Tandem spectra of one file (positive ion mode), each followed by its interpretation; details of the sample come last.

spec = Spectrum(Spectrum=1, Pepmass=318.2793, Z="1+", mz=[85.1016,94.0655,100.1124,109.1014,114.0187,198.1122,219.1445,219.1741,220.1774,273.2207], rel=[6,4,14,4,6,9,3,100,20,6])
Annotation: Ion formula C21H36NO+; adduct and structure open. RT 4.5 min.
Peaks: 85.1016: C6H13+; 94.0655: C6H8N+; 100.1124: C6H14N+; 219.1741: C15H23O+ (loss of C6H13N); 273.2207: C19H29O+ (loss of C2H7N)

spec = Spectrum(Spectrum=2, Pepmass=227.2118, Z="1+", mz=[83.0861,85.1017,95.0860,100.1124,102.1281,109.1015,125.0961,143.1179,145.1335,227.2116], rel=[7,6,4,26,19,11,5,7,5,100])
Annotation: C13H27N2O+; most likely C13H26N2O as [M+H]+. No structure assigned. RT 4.6 min.
Peaks: 83.0861: C6H11+; 85.1017: C6H13+; 95.0860: C7H11+; 100.1124: C6H14N+; 102.1281: C6H16N+; 109.1015: C8H13+; 143.1179: C7H15N2O+ (loss of C6H12); 145.1335: C7H17N2O+ (loss of C6H10); 227.2116: precursor

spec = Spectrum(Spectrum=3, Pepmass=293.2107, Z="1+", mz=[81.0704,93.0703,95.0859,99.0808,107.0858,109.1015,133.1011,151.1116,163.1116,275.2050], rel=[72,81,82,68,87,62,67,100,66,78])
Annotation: No confident match or formula. RT 4.7 min.

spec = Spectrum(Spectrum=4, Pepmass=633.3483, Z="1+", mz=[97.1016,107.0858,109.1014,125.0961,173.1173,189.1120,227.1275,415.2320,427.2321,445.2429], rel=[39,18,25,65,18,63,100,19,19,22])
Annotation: Ion formula probably C31H53O13+. This ion alone may not settle the call. RT 4.7 min.
Peaks: 97.1016: C7H13+; 107.0858: C8H11+; 109.1014: C8H13+; 173.1173: C9H17O3+; 189.1120: C9H17O4+; 227.1275: C12H19O4+; 415.2320: C21H35O8+; 427.2321: C22H35O8+; 445.2429: C22H37O9+

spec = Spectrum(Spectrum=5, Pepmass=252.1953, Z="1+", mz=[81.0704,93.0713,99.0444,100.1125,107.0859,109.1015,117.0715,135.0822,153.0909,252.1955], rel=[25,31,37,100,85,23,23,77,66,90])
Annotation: Ion formula C15H26NO2+; adduct and structure open. RT 4.7 min.
Peaks: 81.0704: C6H9+; 99.0444: C5H7O2+; 100.1125: C6H14N+; 107.0859: C8H11+; 109.1015: C8H13+; 153.0909: C9H13O2+ (loss of C6H13N); 252.1955: precursor

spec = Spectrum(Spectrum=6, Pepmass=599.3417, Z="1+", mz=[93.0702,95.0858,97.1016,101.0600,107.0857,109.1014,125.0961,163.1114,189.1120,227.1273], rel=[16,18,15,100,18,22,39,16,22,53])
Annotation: The ion is best explained as C31H51O11+. RT 4.9 min.
Peaks: 93.0702: C7H9+; 95.0858: C7H11+; 97.1016: C7H13+; 101.0600: C5H9O2+; 107.0857: C8H11+; 109.1014: C8H13+; 163.1114: C11H15O+; 189.1120: C9H17O4+; 227.1273: C12H19O4+

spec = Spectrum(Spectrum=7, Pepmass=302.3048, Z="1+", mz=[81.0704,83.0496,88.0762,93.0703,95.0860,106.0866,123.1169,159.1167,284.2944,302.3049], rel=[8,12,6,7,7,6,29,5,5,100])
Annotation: Ion formula C18H40NO2+; adduct and structure open. RT 5.0 min.
Peaks: 81.0704: C6H9+; 83.0496: C5H7O+; 93.0703: C7H9+; 95.0860: C7H11+; 123.1169: C9H15+; 284.2944: C18H38NO+ (loss of H2O); 302.3049: precursor

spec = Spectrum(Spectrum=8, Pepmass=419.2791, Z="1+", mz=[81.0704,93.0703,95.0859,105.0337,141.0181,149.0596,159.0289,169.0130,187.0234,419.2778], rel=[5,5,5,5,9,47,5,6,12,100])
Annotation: The ion is best explained as C25H39O5+. RT 5.0 min.
Peaks: 81.0704: C6H9+; 93.0703: C7H9+; 95.0859: C7H11+; 105.0337: C7H5O+; 141.0181: C6H5O4+; 149.0596: C9H9O2+; 159.0289: C6H7O5+; 169.0130: C7H5O5+; 419.2778: precursor

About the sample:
Listed for the study as a whole: Homo sapiens, environmental samples
MS platform: Orbitrap (Q-Exactive)
Preparation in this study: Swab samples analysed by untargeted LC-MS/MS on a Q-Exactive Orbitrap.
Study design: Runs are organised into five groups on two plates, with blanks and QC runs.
Material: swab
Repository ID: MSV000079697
